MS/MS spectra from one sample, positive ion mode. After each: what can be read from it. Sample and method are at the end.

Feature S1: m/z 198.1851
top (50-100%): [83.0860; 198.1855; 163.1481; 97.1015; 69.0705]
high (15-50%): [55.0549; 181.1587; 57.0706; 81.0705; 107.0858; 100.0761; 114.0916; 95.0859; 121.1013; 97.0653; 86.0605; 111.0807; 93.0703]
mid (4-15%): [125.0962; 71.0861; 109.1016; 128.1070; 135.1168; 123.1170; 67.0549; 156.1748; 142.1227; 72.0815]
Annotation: Ion formula C12H24NO+; adduct and structure open. Retention 356 s.
Assigned peaks: 55.0549: C4H7+; 57.0706: C4H9+; 67.0549: C5H7+; 69.0705: C5H9+; 71.0861: C5H11+; 72.0815: C4H10N+; 81.0705: C6H9+; 83.0860: C6H11+; 86.0605: C4H8NO+; 93.0703: C7H9+; 95.0859: C7H11+; 97.0653: C6H9O+; 97.1015: C7H13+; 100.0761: C5H10NO+ loss of C7H14; 107.0858: C8H11+ loss of C4H13NO; 109.1016: C8H13+ loss of C4H11NO; 111.0807: C7H11O+ loss of C5H13N; 114.0916: C6H12NO+ loss of C6H12; 121.1013: C9H13+ loss of C3H11NO; 123.1170: C9H15+ loss of C3H9NO; 125.0962: C8H13O+ loss of C4H11N; 128.1070: C7H14NO+ loss of C5H10; 135.1168: C10H15+ loss of C2H9NO; 142.1227: C8H16NO+ loss of C4H8; 156.1748: C10H22N+ loss of C2H2O; 163.1481: C12H19+ loss of H2O + NH3; 181.1587: C12H21O+ loss of NH3; 198.1855: C12H24NO+ (precursor)

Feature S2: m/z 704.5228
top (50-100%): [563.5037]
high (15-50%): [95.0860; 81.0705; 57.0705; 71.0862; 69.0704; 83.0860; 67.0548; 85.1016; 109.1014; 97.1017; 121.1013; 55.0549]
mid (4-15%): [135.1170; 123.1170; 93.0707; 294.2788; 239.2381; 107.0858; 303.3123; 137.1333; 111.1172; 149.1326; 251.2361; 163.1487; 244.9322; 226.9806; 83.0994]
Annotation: [M+H]+ of PE 33:1, C38H74NO8P (rule-based lipid annotation). Retention 357 s.
Assigned peaks: 55.0549: C4H7+; 57.0705: C4H9+; 67.0548: C5H7+; 69.0704: C5H9+; 71.0862: C5H11+; 81.0705: C6H9+; 83.0860: C6H11+; 85.1016: C6H13+; 93.0707: C7H9+; 95.0860: C7H11+; 97.1017: C7H13+; 107.0858: C8H11+; 109.1014: C8H13+; 111.1172: C8H15+; 121.1013: C9H13+; 123.1170: C9H15+; 135.1170: C10H15+; 137.1333: C10H17+; 149.1326: C11H17+; 163.1487: C12H19+; 239.2381: C16H31O+; 563.5037: C36H67O4+

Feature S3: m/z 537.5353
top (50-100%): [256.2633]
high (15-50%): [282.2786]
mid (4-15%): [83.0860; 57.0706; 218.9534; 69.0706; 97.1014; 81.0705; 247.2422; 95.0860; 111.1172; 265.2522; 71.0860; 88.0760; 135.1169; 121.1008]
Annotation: Ion formula C34H69N2O2+; adduct and structure open. Class: Fatty Acyls. Retention 357 s.
Assigned peaks: 57.0706: C4H9+; 69.0706: C5H9+; 71.0860: C5H11+; 81.0705: C6H9+; 83.0860: C6H11+; 88.0760: C4H10NO+; 95.0860: C7H11+; 97.1014: C7H13+; 111.1172: C8H15+; 121.1008: C9H13+; 135.1169: C10H15+; 247.2422: C18H31+; 256.2633: C16H34NO+

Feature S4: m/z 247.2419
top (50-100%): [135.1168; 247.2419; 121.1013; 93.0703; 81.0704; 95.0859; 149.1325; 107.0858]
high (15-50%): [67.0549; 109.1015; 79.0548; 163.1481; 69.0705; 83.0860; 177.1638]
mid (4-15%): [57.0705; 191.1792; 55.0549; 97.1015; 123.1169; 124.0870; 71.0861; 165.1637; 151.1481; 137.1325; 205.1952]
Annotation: Ion formula C18H31+; adduct and structure open. Retention 358 s.
Assigned peaks: 55.0549: C4H7+; 57.0705: C4H9+; 67.0549: C5H7+; 69.0705: C5H9+; 71.0861: C5H11+; 79.0548: C6H7+; 81.0704: C6H9+; 83.0860: C6H11+; 93.0703: C7H9+; 95.0859: C7H11+; 97.1015: C7H13+; 107.0858: C8H11+; 109.1015: C8H13+; 121.1013: C9H13+; 123.1169: C9H15+; 135.1168: C10H15+; 137.1325: C10H17+; 149.1325: C11H17+ loss of C7H14; 151.1481: C11H19+ loss of C7H12; 163.1481: C12H19+ loss of C6H12; 165.1637: C12H21+ loss of C6H10; 177.1638: C13H21+ loss of C5H10; 191.1792: C14H23+ loss of C4H8; 205.1952: C15H25+ loss of C3H6; 247.2419: C18H31+ (precursor)

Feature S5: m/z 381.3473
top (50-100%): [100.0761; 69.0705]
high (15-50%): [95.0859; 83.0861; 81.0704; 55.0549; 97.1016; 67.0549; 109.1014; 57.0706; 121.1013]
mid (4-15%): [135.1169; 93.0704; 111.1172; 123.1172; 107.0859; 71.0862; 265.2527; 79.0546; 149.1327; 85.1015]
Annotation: Ion formula C23H45N2O2+; adduct and structure open. Retention 358 s.
Assigned peaks: 55.0549: C4H7+; 57.0706: C4H9+; 67.0549: C5H7+; 69.0705: C5H9+; 71.0862: C5H11+; 79.0546: C6H7+; 81.0704: C6H9+; 83.0861: C6H11+; 85.1015: C6H13+; 93.0704: C7H9+; 95.0859: C7H11+; 97.1016: C7H13+; 100.0761: C5H10NO+; 107.0859: C8H11+; 109.1014: C8H13+; 111.1172: C8H15+; 121.1013: C9H13+; 123.1172: C9H15+; 135.1169: C10H15+; 149.1327: C11H17+; 265.2527: C18H33O+

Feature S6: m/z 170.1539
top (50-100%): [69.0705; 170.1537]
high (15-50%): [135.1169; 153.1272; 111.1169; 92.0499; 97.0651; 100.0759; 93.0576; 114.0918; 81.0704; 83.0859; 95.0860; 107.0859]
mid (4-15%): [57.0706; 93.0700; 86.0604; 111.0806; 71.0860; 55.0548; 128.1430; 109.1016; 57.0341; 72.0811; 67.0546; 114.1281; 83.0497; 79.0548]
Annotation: Ion formula C10H20NO+; adduct and structure open. Retention 359 s.
Assigned peaks: 55.0548: C4H7+; 57.0341: C3H5O+; 57.0706: C4H9+; 67.0546: C5H7+; 69.0705: C5H9+; 71.0860: C5H11+ loss of C5H9NO; 72.0811: C4H10N+ loss of C6H10O; 79.0548: C6H7+ loss of C4H13NO; 81.0704: C6H9+ loss of C4H11NO; 83.0497: C5H7O+ loss of C5H13N; 83.0859: C6H11+ loss of C4H9NO; 86.0604: C4H8NO+ loss of C6H12; 93.0700: C7H9+ loss of C3H11NO; 95.0860: C7H11+ loss of C3H9NO; 97.0651: C6H9O+ loss of C4H11N; 100.0759: C5H10NO+ loss of C5H10; 107.0859: C8H11+ loss of C2H9NO; 109.1016: C8H13+ loss of C2H7NO; 111.0806: C7H11O+ loss of C3H9N; 111.1169: C8H15+ loss of C2H5NO; 114.0918: C6H12NO+ loss of C4H8; 114.1281: C7H16N+ loss of C3H4O; 128.1430: C8H18N+ loss of C2H2O; 135.1169: C10H15+ loss of H2O + NH3; 153.1272: C10H17O+ loss of NH3; 170.1537: C10H20NO+ (precursor)

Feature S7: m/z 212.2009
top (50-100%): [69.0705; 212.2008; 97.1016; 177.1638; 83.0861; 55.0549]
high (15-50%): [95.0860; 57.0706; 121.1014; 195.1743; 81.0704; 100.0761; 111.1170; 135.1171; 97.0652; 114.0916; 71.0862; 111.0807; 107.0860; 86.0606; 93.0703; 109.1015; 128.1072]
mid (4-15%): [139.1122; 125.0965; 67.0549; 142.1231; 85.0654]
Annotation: Ion formula C13H26NO+; adduct and structure open. Retention 359 s.
Assigned peaks: 55.0549: C4H7+; 57.0706: C4H9+; 67.0549: C5H7+; 69.0705: C5H9+; 71.0862: C5H11+; 81.0704: C6H9+; 83.0861: C6H11+; 85.0654: C5H9O+; 86.0606: C4H8NO+; 93.0703: C7H9+; 95.0860: C7H11+; 97.0652: C6H9O+; 97.1016: C7H13+; 100.0761: C5H10NO+; 107.0860: C8H11+; 109.1015: C8H13+; 111.0807: C7H11O+; 111.1170: C8H15+; 114.0916: C6H12NO+ loss of C7H14; 125.0965: C8H13O+ loss of C5H13N; 128.1072: C7H14NO+ loss of C6H12; 135.1171: C10H15+ loss of C3H11NO; 139.1122: C9H15O+ loss of C4H11N; 142.1231: C8H16NO+ loss of C5H10; 177.1638: C13H21+ loss of H2O + NH3; 195.1743: C13H23O+ loss of NH3; 212.2008: C13H26NO+ (precursor)

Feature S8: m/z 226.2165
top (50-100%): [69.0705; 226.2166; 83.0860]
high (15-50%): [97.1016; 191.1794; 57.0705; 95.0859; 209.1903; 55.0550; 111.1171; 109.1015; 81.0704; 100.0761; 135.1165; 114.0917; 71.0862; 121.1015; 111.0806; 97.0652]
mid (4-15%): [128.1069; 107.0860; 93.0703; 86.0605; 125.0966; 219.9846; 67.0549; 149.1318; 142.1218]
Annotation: Level 3: related to FA 18:1 amide, with -C4H8 (-56.0626 Da). Ion C14H28NO+, neutral C14H27NO. Reads as C4H8 fewer (shorter chain). Retention 359 s.
Assigned peaks: 55.0550: C4H7+; 57.0705: C4H9+; 67.0549: C5H7+; 69.0705: C5H9+; 71.0862: C5H11+; 81.0704: C6H9+; 83.0860: C6H11+; 86.0605: C4H8NO+; 93.0703: C7H9+; 95.0859: C7H11+; 97.0652: C6H9O+; 97.1016: C7H13+; 100.0761: C5H10NO+; 107.0860: C8H11+; 109.1015: C8H13+; 111.0806: C7H11O+; 111.1171: C8H15+; 114.0917: C6H12NO+; 121.1015: C9H13+; 125.0966: C8H13O+; 128.1069: C7H14NO+ loss of C7H14; 191.1794: C14H23+ loss of H2O + NH3; 209.1903: C14H25O+ loss of NH3; 226.2166: C14H28NO+ (precursor)

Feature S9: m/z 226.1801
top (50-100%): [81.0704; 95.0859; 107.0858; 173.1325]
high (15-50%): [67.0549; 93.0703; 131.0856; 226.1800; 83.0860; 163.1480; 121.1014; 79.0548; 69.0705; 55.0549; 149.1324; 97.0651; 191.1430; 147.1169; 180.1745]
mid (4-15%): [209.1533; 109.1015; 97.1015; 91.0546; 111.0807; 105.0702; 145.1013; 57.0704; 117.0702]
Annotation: Level 3: related to the [M+H-H2O]+ ion of Brassylic acid, O=C(O)CCCCCCCCCCCC(=O)O, with +HN -O (-0.9840 Da). Ion formula C13H24NO2+. Suggests O replaced by NH (such as acid to amide). The scaffold is a hypothesis. Retention 363 s.
Assigned peaks: 79.0548: C6H7+; 81.0704: C6H9+; 83.0860: C6H11+; 91.0546: C7H7+; 93.0703: C7H9+; 95.0859: C7H11+; 97.0651: C6H9O+; 97.1015: C7H13+; 105.0702: C8H9+; 107.0858: C8H11+; 109.1015: C8H13+; 111.0807: C7H11O+; 117.0702: C9H9+; 121.1014: C9H13+; 131.0856: C10H11+ loss of C3H13NO2; 145.1013: C11H13+ loss of C2H11NO2; 147.1169: C11H15+ loss of C2H9NO2; 149.1324: C11H17+ loss of C2H7NO2; 163.1480: C12H19+ loss of CH5NO2; 173.1325: C13H17+ loss of 2 H2O + NH3; 180.1745: C12H22N+ loss of CH2O2; 191.1430: C13H19O+ loss of H2O + NH3; 209.1533: C13H21O2+ loss of NH3; 226.1800: C13H24NO2+ (precursor)

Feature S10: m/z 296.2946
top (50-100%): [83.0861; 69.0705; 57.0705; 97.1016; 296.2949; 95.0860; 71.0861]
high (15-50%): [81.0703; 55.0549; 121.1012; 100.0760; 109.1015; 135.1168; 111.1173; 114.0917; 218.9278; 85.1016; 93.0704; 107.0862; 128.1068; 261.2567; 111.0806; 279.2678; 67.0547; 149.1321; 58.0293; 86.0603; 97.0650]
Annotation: Ion formula C19H38NO+; adduct and structure open. Class: Fatty Acyls. Retention 364 s.
Assigned peaks: 55.0549: C4H7+; 57.0705: C4H9+; 58.0293: C2H4NO+; 67.0547: C5H7+; 69.0705: C5H9+; 71.0861: C5H11+; 81.0703: C6H9+; 83.0861: C6H11+; 85.1016: C6H13+; 86.0603: C4H8NO+; 93.0704: C7H9+; 95.0860: C7H11+; 97.0650: C6H9O+; 97.1016: C7H13+; 100.0760: C5H10NO+; 107.0862: C8H11+; 109.1015: C8H13+; 111.0806: C7H11O+; 111.1173: C8H15+; 114.0917: C6H12NO+; 121.1012: C9H13+; 128.1068: C7H14NO+; 135.1168: C10H15+; 149.1321: C11H17+; 296.2949: C19H38NO+ (precursor)

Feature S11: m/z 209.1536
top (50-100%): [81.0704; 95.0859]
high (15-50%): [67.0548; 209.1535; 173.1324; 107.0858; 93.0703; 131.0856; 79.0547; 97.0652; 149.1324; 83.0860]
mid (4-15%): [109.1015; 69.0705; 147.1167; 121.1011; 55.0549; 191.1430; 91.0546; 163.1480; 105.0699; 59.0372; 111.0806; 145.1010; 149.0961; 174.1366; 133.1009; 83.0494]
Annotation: Ion formula C13H21O2+; adduct and structure open. Retention 364 s.
Assigned peaks: 55.0549: C4H7+; 67.0548: C5H7+; 69.0705: C5H9+; 79.0547: C6H7+; 81.0704: C6H9+; 83.0494: C5H7O+; 83.0860: C6H11+; 91.0546: C7H7+; 93.0703: C7H9+; 95.0859: C7H11+; 97.0652: C6H9O+; 105.0699: C8H9+; 107.0858: C8H11+; 109.1015: C8H13+; 111.0806: C7H11O+ loss of C6H10O; 121.1011: C9H13+ loss of C4H8O2; 131.0856: C10H11+ loss of C3H10O2; 133.1009: C10H13+ loss of C3H8O2; 145.1010: C11H13+ loss of C2H8O2; 147.1167: C11H15+ loss of C2H6O2; 149.0961: C10H13O+ loss of C3H8O; 149.1324: C11H17+ loss of C2H4O2; 163.1480: C12H19+ loss of CH2O2; 173.1324: C13H17+ loss of 2 H2O; 191.1430: C13H19O+ loss of H2O; 209.1535: C13H21O2+ (precursor)

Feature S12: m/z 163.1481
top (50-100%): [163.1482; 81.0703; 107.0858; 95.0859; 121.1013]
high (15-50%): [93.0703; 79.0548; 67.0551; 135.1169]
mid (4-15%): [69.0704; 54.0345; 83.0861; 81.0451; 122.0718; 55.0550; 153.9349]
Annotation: Ion formula C12H19+; adduct and structure open. Retention 365 s.
Assigned peaks: 55.0550: C4H7+; 67.0551: C5H7+ loss of C7H12; 69.0704: C5H9+ loss of C7H10; 79.0548: C6H7+ loss of C6H12; 81.0703: C6H9+ loss of C6H10; 83.0861: C6H11+ loss of C6H8; 93.0703: C7H9+ loss of C5H10; 95.0859: C7H11+ loss of C5H8; 107.0858: C8H11+ loss of C4H8; 121.1013: C9H13+ loss of C3H6; 135.1169: C10H15+ loss of C2H4; 163.1482: C12H19+ (precursor)

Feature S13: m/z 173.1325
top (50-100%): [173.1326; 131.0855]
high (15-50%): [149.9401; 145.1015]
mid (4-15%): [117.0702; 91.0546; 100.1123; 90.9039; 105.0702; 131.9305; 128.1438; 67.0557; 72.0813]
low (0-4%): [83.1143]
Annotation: Ion formula C13H17+; adduct and structure open. Retention 365 s.
Structure candidates for C13H18O [M+H-H2O]+, most likely first: 2-(5,6,7,8-tetrahydronaphthalen-2-yl)propan-2-ol, CC(C)(O)c1ccc2c(c1)CCCC2 (0.17); 4-(4-propan-2-ylphenyl)but-3-en-2-ol, CC(O)C=Cc1ccc(C(C)C)cc1 (0.09); 2-methyl-6-propan-2-yl-2,3-dihydro-1H-inden-1-ol, CC(C)c1ccc2c(c1)C(O)C(C)C2 (0.05); 2-(5,6,7,8-tetrahydronaphthalen-1-yl)propan-2-ol, CC(C)(O)c1cccc2c1CCCC2 (0.04); something else (0.65)
Assigned peaks: 91.0546: C7H7+ loss of C6H10; 105.0702: C8H9+ loss of C5H8; 117.0702: C9H9+ loss of C4H8; 131.0855: C10H11+ loss of C3H6; 145.1015: C11H13+ loss of C2H4; 173.1326: C13H17+ (precursor)

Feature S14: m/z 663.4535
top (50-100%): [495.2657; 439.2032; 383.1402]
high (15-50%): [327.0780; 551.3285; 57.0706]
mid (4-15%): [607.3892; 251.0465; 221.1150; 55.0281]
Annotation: Not annotated. Retention 374 s.

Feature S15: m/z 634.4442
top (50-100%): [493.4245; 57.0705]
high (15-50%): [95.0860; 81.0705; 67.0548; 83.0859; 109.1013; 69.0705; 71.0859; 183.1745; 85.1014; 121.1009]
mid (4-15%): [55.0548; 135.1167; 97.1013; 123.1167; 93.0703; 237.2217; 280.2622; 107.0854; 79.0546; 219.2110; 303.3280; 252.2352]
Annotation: phosphatidylethanolamine; PE 28:1; C33H64NO8P; [M+H]+. Retention 377 s.
Assigned peaks: 55.0548: C4H7+; 57.0705: C4H9+; 67.0548: C5H7+; 69.0705: C5H9+; 71.0859: C5H11+; 79.0546: C6H7+; 81.0705: C6H9+; 83.0859: C6H11+; 85.1014: C6H13+; 93.0703: C7H9+; 95.0860: C7H11+; 97.1013: C7H13+; 107.0854: C8H11+; 109.1013: C8H13+; 121.1009: C9H13+; 123.1167: C9H15+; 135.1167: C10H15+; 183.1745: C12H23O+; 219.2110: C16H27+; 237.2217: C16H29O+

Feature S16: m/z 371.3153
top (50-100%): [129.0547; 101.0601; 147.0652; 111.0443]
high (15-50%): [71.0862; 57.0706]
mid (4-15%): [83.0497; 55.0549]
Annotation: C22H42O4, seen as [M+H]+. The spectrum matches Di(2-ethylhexyl) adipate, CCCCC(CC)COC(=O)CCCCC(=O)OCC(CC)CCCC (MSI level 2). No standard was run, so an isomer is possible. Class: Lipids and lipid-like molecules / Fatty Acyls. Retention 379 s.
Assigned peaks: 55.0549: C4H7+; 57.0706: C4H9+ (*CCCC); 71.0862: C5H11+; 83.0497: C5H7O+; 101.0601: C5H9O2+; 111.0443: C6H7O2+; 129.0547: C6H9O3+; 147.0652: C6H11O4+

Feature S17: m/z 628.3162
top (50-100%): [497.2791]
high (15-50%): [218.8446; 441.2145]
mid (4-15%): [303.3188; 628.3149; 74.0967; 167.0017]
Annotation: Not annotated. Retention 381 s.

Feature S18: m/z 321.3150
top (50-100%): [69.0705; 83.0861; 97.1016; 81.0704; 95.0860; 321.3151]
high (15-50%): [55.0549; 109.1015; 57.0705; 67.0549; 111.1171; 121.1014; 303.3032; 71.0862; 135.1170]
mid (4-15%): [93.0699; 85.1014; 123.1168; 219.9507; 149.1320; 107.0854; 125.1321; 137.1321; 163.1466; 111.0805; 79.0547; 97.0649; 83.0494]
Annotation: Ion formula C22H41O+; adduct and structure open. Class: Fatty Acyls. Retention 383 s.
Assigned peaks: 55.0549: C4H7+; 57.0705: C4H9+; 67.0549: C5H7+; 69.0705: C5H9+; 71.0862: C5H11+; 79.0547: C6H7+; 81.0704: C6H9+; 83.0494: C5H7O+; 83.0861: C6H11+; 85.1014: C6H13+; 93.0699: C7H9+; 95.0860: C7H11+; 97.0649: C6H9O+; 97.1016: C7H13+; 107.0854: C8H11+; 109.1015: C8H13+; 111.0805: C7H11O+; 111.1171: C8H15+; 121.1014: C9H13+; 123.1168: C9H15+; 125.1321: C9H17+; 135.1170: C10H15+; 137.1321: C10H17+; 149.1320: C11H17+; 321.3151: C22H41O+ (precursor)

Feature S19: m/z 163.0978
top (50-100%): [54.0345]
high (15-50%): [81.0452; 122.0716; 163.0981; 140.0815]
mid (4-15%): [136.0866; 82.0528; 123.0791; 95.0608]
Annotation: Ion formula C8H11N4+; adduct and structure open. Retention 387 s.
Assigned peaks: 54.0345: C3H4N+; 81.0452: C4H5N2+ loss of C4H6N2; 95.0608: C5H7N2+ loss of C3H4N2; 122.0716: C6H8N3+ loss of C2H3N; 136.0866: C7H10N3+ loss of HCN; 163.0981: C8H11N4+ (precursor)

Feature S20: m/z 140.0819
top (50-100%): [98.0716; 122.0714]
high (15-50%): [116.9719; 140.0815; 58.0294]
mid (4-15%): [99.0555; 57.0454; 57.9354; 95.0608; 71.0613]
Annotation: Ion C6H10N3O+, likely [M+H]+ of C6H9N3O; structure open. Class: Organonitrogen compounds. Retention 393 s.
Structure candidates for C6H9N3O [M+H]+, most likely first: N-(1-methylpyrazol-4-yl)acetamide, CC(=O)Nc1cnn(C)c1 (0.07); N-(2-methyl-1H-imidazol-5-yl)acetamide, CC(=O)Nc1cnc(C)[nH]1 (0.06); something else (0.87)
Assigned peaks: 57.0454: C2H5N2+ loss of C4H5NO; 58.0294: C2H4NO+ loss of C4H6N2; 71.0613: C3H7N2+ loss of C3H3NO; 95.0608: C5H7N2+ loss of CH3NO; 98.0716: C4H8N3+ loss of C2H2O; 99.0555: C4H7N2O+ loss of C2H3N; 122.0714: C6H8N3+ loss of H2O; 140.0815: C6H10N3O+ (precursor)

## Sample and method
Source: Escherichia coli
Mass spectrometer: Q Exactive HF
Treatment: incubated with E. coli CutA
Extract: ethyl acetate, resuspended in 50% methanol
Strain: BW25113
Genotype: wild type
Material: cell extract
Project: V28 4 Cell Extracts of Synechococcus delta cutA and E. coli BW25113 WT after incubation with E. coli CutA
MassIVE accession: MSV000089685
